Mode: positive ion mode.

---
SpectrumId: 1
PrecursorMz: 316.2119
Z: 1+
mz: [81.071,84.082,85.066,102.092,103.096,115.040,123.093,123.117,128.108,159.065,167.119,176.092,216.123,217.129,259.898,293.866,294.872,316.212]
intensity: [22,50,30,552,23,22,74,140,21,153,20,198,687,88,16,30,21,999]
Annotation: Likely formula C16H29NO5 ([M+H]+, ion C16H30NO5+). Retention time: 1.0 min.
Peaks:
  84.082 C5H10N+
  85.066 C5H9O+
  102.092 C5H12NO+
  123.117 C9H15+
  159.065 C7H11O4+
  176.092 C7H14NO4+
  216.123 C10H18NO4+
  316.212 C16H30NO5+ precursor
Candidates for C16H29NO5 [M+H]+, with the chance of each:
  COC(=O)CCC(=O)OCCN1C(C)(C)CC(O)CC1(C)C (37%)
  C=C(CC(=O)OC)OOCCN1C(C)(C)CC(O)CC1(C)C (4%)
  CC1(C)CC(O)CC(C)(C)N1CCOC(=O)CCCC(=O)O (in silico) (3%)
  not listed (56%)

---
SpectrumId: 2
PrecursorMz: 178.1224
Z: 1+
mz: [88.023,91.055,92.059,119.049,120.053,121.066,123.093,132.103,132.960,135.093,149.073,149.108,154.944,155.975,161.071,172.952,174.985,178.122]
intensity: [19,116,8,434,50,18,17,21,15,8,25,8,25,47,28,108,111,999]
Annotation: The ion is C11H16NO+. Retention time: 1.0 min.
Peaks:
  91.055 C7H7+ loss of C4H9NO
  119.049 C8H7O+ loss of C3H9N
  121.066 C8H9O+ loss of C3H7N
  178.122 C11H16NO+ precursor

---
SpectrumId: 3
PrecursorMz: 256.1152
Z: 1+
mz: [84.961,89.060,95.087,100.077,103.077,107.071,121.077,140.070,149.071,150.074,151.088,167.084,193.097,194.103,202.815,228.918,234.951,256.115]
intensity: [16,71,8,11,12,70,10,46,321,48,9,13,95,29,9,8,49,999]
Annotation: The ion is C10H19NNaO5+. Another ion of the same compound would help confirm this. Retention time: 1.1 min.
Peaks:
  89.060 C4H9O2+
  107.071 C4H11O3+
  256.115 C10H19NNaO5+ precursor

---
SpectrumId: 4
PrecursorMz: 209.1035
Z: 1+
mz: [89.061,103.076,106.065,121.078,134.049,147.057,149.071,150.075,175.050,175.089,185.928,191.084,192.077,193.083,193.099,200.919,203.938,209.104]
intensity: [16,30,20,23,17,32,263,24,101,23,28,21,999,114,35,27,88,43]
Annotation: The ion is C9H13N4O2+. Retention time: 0.9 min.
Peaks:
  149.071 C8H9N2O+ loss of CH4N2O
  192.077 C9H10N3O2+ loss of NH3
  209.104 C9H13N4O2+ precursor
Candidates, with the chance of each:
  [3-(carbamoylamino)-4-methylphenyl]urea, Cc1ccc(NC(N)=O)cc1NC(N)=O as [M+H]+ (19%)
  [3-(carbamoylamino)-2-methylphenyl]urea, Cc1c(NC(N)=O)cccc1NC(N)=O as [M+H]+ (6%)
  (3-isocyanato-4-methylphenyl)urea, Cc1ccc(NC(N)=O)cc1N=C=O as [M+NH4]+ (5%)
  not listed (70%)

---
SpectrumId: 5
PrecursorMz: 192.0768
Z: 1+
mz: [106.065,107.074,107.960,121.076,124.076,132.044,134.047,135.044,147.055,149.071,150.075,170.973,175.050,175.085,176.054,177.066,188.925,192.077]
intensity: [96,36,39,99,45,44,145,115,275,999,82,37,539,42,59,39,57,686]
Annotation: The ion is C9H10N3O2+. Retention time: 0.8 min.
Peaks:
  106.065 C7H8N+ loss of C2H2N2O2
  121.076 C7H9N2+ loss of C2HNO2
  124.076 C7H10NO+ loss of C2N2O
  132.044 C8H6NO+ loss of CH4N2O
  135.044 C8H7O2+ loss of CH3N3
  147.055 C8H7N2O+ loss of CH3NO
  149.071 C8H9N2O+ loss of HNCO
  175.050 C9H7N2O2+ loss of NH3
  192.077 C9H10N3O2+ precursor

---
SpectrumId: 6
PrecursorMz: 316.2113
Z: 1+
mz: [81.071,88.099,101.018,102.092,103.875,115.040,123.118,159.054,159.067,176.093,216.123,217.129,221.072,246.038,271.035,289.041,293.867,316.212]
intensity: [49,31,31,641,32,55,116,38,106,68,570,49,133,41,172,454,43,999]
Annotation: Likely formula C16H29NO5 ([M+H]+, ion C16H30NO5+). Retention time: 0.6 min.
Peaks:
  81.071 C6H9+
  102.092 C5H12NO+
  115.040 C5H7O3+
  123.118 C9H15+
  159.067 C7H11O4+
  176.093 C7H14NO4+
  216.123 C10H18NO4+
  316.212 C16H30NO5+ precursor
Candidates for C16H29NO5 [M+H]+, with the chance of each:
  COC(=O)CCC(=O)OCCN1C(C)(C)CC(O)CC1(C)C (37%)
  C=C(CC(=O)OC)OOCCN1C(C)(C)CC(O)CC1(C)C (4%)
  CC1(C)CC(O)CC(C)(C)N1CCOC(=O)CCCC(=O)O (in silico) (3%)
  not listed (56%)

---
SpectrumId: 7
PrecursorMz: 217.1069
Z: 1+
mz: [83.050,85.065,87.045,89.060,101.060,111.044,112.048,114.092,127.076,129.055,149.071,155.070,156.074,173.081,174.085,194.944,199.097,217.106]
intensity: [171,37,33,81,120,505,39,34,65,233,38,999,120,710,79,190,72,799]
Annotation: The ion is C10H17O5+. Retention time: 0.9 min.
Peaks:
  83.050 C5H7O+
  89.060 C4H9O2+
  101.060 C5H9O2+
  111.044 C6H7O2+
  127.076 C7H11O2+ loss of C3H6O3
  129.055 C6H9O3+ loss of C4H8O2
  199.097 C10H15O4+ loss of H2O
  217.106 C10H17O5+ precursor

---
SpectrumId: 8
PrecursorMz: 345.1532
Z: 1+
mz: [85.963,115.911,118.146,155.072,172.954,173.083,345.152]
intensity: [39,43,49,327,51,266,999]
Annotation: The ion is C14H26NaO8+. Likely class: Fatty Acyls. Another ion of the same compound would help confirm this. Retention time: 0.5 min.

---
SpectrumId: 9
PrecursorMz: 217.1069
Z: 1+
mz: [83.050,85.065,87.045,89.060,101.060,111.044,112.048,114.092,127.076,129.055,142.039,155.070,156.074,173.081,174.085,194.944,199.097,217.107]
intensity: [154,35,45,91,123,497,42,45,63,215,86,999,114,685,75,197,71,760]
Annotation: The ion is C10H17O5+. Retention time: 0.8 min.
Peaks:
  83.050 C5H7O+
  87.045 C4H7O2+
  89.060 C4H9O2+
  101.060 C5H9O2+
  111.044 C6H7O2+
  127.076 C7H11O2+ loss of C3H6O3
  129.055 C6H9O3+ loss of C4H8O2
  199.097 C10H15O4+ loss of H2O
  217.107 C10H17O5+ precursor

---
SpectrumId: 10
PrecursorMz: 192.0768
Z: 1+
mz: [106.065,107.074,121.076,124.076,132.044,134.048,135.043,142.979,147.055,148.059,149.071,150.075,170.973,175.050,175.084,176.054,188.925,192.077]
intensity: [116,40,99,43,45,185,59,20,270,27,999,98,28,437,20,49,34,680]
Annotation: The ion is C9H10N3O2+. Retention time: 0.7 min.
Peaks:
  106.065 C7H8N+ loss of C2H2N2O2
  121.076 C7H9N2+ loss of C2HNO2
  124.076 C7H10NO+ loss of C2N2O
  132.044 C8H6NO+ loss of CH4N2O
  147.055 C8H7N2O+ loss of CH3NO
  149.071 C8H9N2O+ loss of HNCO
  175.050 C9H7N2O2+ loss of NH3
  192.077 C9H10N3O2+ precursor

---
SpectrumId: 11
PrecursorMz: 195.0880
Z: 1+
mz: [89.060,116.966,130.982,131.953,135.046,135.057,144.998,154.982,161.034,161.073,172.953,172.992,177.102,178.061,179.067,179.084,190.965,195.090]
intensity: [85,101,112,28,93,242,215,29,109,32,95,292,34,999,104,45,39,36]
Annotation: The ion is C8H11N4O2+. Retention time: 0.5 min.
Peaks:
  135.057 C7H7N2O+ loss of CH4N2O
  178.061 C8H8N3O2+ loss of NH3
  195.090 C8H11N4O2+ precursor
Candidates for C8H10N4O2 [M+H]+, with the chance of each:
  [3-(carbamoylamino)phenyl]urea, NC(=O)Nc1cccc(NC(N)=O)c1 (38%)
  3-(2-carbamoylhydrazinyl)benzamide, NC(=O)NNc1cccc(C(N)=O)c1 (4%)
  not listed (58%)

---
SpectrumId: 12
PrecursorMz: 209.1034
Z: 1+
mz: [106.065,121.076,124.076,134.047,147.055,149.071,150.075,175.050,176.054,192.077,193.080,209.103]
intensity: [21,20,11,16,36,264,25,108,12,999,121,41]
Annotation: The ion is C9H13N4O2+. Retention time: 0.8 min.
Peaks:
  149.071 C8H9N2O+ loss of CH4N2O
  192.077 C9H10N3O2+ loss of NH3
  209.103 C9H13N4O2+ precursor

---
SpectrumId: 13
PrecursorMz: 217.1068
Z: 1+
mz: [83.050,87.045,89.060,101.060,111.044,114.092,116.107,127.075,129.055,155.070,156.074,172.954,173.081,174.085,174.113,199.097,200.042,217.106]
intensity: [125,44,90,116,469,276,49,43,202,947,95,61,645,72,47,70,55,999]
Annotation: The ion is C10H17O5+. Retention time: 0.4 min.
Peaks:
  83.050 C5H7O+
  87.045 C4H7O2+
  89.060 C4H9O2+
  101.060 C5H9O2+
  111.044 C6H7O2+
  127.075 C7H11O2+ loss of C3H6O3
  129.055 C6H9O3+ loss of C4H8O2
  199.097 C10H15O4+ loss of H2O
  217.106 C10H17O5+ precursor

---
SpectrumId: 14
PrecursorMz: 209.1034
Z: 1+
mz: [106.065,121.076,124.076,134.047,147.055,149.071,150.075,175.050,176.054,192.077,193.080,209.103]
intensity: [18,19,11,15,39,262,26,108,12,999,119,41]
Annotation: The ion is C9H13N4O2+. Retention time: 0.7 min.
Peaks:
  149.071 C8H9N2O+ loss of CH4N2O
  192.077 C9H10N3O2+ loss of NH3
  209.103 C9H13N4O2+ precursor

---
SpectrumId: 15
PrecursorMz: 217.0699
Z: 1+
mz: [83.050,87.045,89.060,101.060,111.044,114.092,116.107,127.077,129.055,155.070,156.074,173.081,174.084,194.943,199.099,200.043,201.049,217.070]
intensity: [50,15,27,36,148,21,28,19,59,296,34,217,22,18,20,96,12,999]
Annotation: The ion is C8H10N4NaO2+. Another ion of the same compound would help confirm this. Retention time: 0.6 min.
Peaks:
  83.050 C5H7O+
  87.045 C4H7O2+
  101.060 C5H9O2+
  111.044 C6H7O2+
  200.043 C8H7N3NaO2+ loss of NH3
  217.070 C8H10N4NaO2+ precursor

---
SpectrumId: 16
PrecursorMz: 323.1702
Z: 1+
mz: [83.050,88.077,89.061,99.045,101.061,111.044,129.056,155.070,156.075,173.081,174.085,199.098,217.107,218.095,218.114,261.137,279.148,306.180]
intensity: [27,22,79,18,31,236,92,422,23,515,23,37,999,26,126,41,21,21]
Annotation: The ion is C14H27O8+. Likely class: Fatty Acyls. Retention time: 1.3 min.
Peaks:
  89.061 C4H9O2+
  111.044 C6H7O2+
  129.056 C6H9O3+
  217.107 C10H17O5+
  261.137 C12H21O6+ loss of C2H6O2

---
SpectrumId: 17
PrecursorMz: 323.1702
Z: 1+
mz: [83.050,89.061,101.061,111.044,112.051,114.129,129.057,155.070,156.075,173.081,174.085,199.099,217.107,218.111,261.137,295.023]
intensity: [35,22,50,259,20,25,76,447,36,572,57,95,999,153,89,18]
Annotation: The ion is C14H27O8+. Likely class: Fatty Acyls. Retention time: 0.5 min.
Peaks:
  101.061 C5H9O2+
  111.044 C6H7O2+
  129.057 C6H9O3+
  217.107 C10H17O5+
  261.137 C12H21O6+ loss of C2H6O2

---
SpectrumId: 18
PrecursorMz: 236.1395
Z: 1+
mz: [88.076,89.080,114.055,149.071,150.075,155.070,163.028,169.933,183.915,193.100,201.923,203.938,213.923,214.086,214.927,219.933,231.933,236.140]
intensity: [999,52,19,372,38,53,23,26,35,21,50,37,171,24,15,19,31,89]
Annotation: Likely formula C12H17N3O2 ([M+H]+, ion C12H18N3O2+). Retention time: 0.9 min.
Peaks:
  88.076 C4H10NO+
  149.071 C8H9N2O+ loss of C4H9NO
  236.140 C12H18N3O2+ precursor
Candidates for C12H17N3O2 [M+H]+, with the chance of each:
  N-(3-amino-4-methylphenyl)morpholine-4-carboxamide, Cc1ccc(NC(=O)N2CCOCC2)cc1N (23%)
  N-(5-amino-2-methylphenyl)morpholine-4-carboxamide, Cc1ccc(N)cc1NC(=O)N1CCOCC1 (5%)
  not listed (72%)

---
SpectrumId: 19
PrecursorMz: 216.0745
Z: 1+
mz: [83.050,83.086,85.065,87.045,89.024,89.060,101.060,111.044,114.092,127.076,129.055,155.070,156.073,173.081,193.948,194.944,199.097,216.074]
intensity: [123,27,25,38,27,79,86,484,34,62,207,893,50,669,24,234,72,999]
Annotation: The ion is C9H11N3NaO2+. Another ion of the same compound would help confirm this. Retention time: 1.1 min.
Peaks:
  83.050 C5H7O+
  87.045 C4H7O2+
  101.060 C5H9O2+
  111.044 C6H7O2+
  127.076 C7H11O2+ loss of C2N3Na
  216.074 C9H11N3NaO2+ precursor

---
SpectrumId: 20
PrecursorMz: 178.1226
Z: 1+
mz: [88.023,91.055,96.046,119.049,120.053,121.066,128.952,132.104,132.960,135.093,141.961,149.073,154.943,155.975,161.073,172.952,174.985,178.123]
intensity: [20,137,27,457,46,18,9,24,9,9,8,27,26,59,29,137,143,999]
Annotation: The ion is C11H16NO+. Retention time: 1.1 min.
Peaks:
  91.055 C7H7+ loss of C4H9NO
  96.046 C5H6NO+ loss of C6H10
  119.049 C8H7O+ loss of C3H9N
  178.123 C11H16NO+ precursor

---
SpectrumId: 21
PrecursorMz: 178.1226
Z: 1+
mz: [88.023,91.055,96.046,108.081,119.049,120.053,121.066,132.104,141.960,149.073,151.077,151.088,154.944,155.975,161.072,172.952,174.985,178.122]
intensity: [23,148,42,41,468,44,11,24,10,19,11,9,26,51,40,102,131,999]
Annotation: The ion is C11H16NO+. Retention time: 1.2 min.
Peaks:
  91.055 C7H7+ loss of C4H9NO
  96.046 C5H6NO+ loss of C6H10
  108.081 C7H10N+ loss of C4H6O
  119.049 C8H7O+ loss of C3H9N
  178.122 C11H16NO+ precursor

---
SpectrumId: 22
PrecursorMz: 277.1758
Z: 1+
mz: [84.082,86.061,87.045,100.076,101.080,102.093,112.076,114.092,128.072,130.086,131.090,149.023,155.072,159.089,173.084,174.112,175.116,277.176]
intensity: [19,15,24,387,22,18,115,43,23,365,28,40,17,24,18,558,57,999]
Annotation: Likely formula C12H24N2O5 ([M+H]+, ion C12H25N2O5+). Likely class: Oxazinanes. Retention time: 0.4 min.
Peaks:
  87.045 C4H7O2+
  100.076 C5H10NO+
  112.076 C6H10NO+
  114.092 C6H12NO+
  128.072 C6H10NO2+
  130.086 C6H12NO2+
  149.023 C8H5O3+
  174.112 C8H16NO3+
  277.176 C12H25N2O5+ precursor
Candidates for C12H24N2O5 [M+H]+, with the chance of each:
  [O-][N+]1(CCOCC[N+]2([O-])CCOCC2)CCOCC1 (in silico) (15%)
  4-[2-(2-morpholin-4-yloxyethoxy)ethoxy]morpholine, C(CON1CCOCC1)OCCON1CCOCC1 (4%)
  not listed (81%)

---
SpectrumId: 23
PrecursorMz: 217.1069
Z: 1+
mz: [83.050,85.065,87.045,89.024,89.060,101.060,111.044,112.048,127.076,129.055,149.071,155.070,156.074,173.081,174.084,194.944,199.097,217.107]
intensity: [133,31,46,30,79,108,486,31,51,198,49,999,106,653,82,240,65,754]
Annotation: The ion is C10H17O5+. Retention time: 1.0 min.
Peaks:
  83.050 C5H7O+
  87.045 C4H7O2+
  89.060 C4H9O2+
  101.060 C5H9O2+
  111.044 C6H7O2+
  127.076 C7H11O2+ loss of C3H6O3
  129.055 C6H9O3+ loss of C4H8O2
  199.097 C10H15O4+ loss of H2O
  217.107 C10H17O5+ precursor

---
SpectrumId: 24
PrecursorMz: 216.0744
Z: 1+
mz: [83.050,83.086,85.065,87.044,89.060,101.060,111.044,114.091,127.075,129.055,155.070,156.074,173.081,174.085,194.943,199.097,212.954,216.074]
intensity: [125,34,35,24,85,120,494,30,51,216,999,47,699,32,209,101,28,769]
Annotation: The ion is C9H11N3NaO2+. Another ion of the same compound would help confirm this. Retention time: 1.0 min.
Peaks:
  83.050 C5H7O+
  101.060 C5H9O2+
  111.044 C6H7O2+
  127.075 C7H11O2+ loss of C2N3Na
  216.074 C9H11N3NaO2+ precursor

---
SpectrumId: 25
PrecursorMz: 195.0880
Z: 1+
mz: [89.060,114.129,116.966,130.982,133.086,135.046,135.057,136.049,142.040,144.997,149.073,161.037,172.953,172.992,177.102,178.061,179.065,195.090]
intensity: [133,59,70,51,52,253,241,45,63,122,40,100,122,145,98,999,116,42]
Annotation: The ion is C8H11N4O2+. Retention time: 0.7 min.
Peaks:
  135.057 C7H7N2O+ loss of CH4N2O
  178.061 C8H8N3O2+ loss of NH3
  195.090 C8H11N4O2+ precursor

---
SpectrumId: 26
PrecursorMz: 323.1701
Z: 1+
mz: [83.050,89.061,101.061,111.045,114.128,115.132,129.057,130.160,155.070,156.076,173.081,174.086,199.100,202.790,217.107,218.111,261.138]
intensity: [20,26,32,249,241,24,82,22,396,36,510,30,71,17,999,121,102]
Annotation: The ion is C14H27O8+. Likely class: Fatty Acyls. Retention time: 0.6 min.
Peaks:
  111.045 C6H7O2+
  129.057 C6H9O3+
  217.107 C10H17O5+
  261.138 C12H21O6+ loss of C2H6O2

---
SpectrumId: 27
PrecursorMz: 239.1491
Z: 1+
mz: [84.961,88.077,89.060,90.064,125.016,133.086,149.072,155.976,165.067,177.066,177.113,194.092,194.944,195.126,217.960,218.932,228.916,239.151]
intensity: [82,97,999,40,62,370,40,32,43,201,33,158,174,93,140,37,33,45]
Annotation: The ion is C10H23O6+. Likely class: Organooxygen compounds. May be an in-source fragment. Retention time: 1.0 min.
Peaks:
  89.060 C4H9O2+
  195.126 C8H19O5+ loss of C2H4O
  239.151 C10H23O6+ precursor

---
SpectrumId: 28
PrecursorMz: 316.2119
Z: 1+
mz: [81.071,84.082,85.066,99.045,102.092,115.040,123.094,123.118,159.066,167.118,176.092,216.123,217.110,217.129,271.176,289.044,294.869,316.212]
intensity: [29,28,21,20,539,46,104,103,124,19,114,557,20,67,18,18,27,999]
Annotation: Likely formula C16H29NO5 ([M+H]+, ion C16H30NO5+). Retention time: 0.9 min.
Peaks:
  81.071 C6H9+
  84.082 C5H10N+
  102.092 C5H12NO+
  115.040 C5H7O3+
  123.118 C9H15+
  159.066 C7H11O4+
  176.092 C7H14NO4+
  216.123 C10H18NO4+
  316.212 C16H30NO5+ precursor
Candidates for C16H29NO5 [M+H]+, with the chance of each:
  COC(=O)CCC(=O)OCCN1C(C)(C)CC(O)CC1(C)C (37%)
  C=C(CC(=O)OC)OOCCN1C(C)(C)CC(O)CC1(C)C (4%)
  CC1(C)CC(O)CC(C)(C)N1CCOC(=O)CCCC(=O)O (in silico) (3%)
  not listed (56%)

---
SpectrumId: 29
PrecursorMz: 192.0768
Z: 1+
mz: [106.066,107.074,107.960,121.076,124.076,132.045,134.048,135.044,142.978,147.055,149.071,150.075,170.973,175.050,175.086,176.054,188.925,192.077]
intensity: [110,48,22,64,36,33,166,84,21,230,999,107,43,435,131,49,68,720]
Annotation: The ion is C9H10N3O2+. Retention time: 0.7 min.
Peaks:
  106.066 C7H8N+ loss of C2H2N2O2
  121.076 C7H9N2+ loss of C2HNO2
  135.044 C8H7O2+ loss of CH3N3
  147.055 C8H7N2O+ loss of CH3NO
  149.071 C8H9N2O+ loss of HNCO
  175.050 C9H7N2O2+ loss of NH3
  192.077 C9H10N3O2+ precursor

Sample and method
Source: Homo sapiens
Acquired on: Q Exactive
Preparation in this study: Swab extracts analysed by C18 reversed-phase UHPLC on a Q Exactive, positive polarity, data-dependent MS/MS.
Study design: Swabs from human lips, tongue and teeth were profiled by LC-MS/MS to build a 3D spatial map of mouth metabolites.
Material: mouth swab
Method: C18 RP-UHPLC, Q Exactive, positive mode
Project: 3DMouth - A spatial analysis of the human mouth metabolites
Tags: Human, Swab, Mouth, Teeth
